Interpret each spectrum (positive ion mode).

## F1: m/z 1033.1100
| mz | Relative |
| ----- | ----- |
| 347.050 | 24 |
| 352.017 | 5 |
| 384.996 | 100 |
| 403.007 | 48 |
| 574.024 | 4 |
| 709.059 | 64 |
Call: Unassigned. Elutes at 228 s.

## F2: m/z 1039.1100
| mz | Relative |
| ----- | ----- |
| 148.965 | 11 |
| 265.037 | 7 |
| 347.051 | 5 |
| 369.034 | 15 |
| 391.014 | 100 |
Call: Unknown. Elutes at 228 s.

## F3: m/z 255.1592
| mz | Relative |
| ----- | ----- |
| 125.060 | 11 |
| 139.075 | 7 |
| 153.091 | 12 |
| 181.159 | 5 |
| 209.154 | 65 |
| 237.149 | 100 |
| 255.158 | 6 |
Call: C14H23O4+; most likely C14H22O4 as [M+H]+. No structure assigned. Elutes at 233 s.
Fragment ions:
- 125.060 = C7H9O2+ loss of C7H14O2
- 139.075 = C8H11O2+ loss of C6H12O2
- 153.091 = C9H13O2+ loss of C5H10O2
- 181.159 = C12H21O+ loss of C2H2O3
- 209.154 = C13H21O2+ loss of CH2O2
- 237.149 = C14H21O3+ loss of H2O
- 255.158 = precursor

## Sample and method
Listed for the study as a whole: Pseudomonas, Bacillus
Mass spectrometer: Q Exactive
Time: 96 h
Medium: LB agar
Project: Pseud Bac timecourse 2
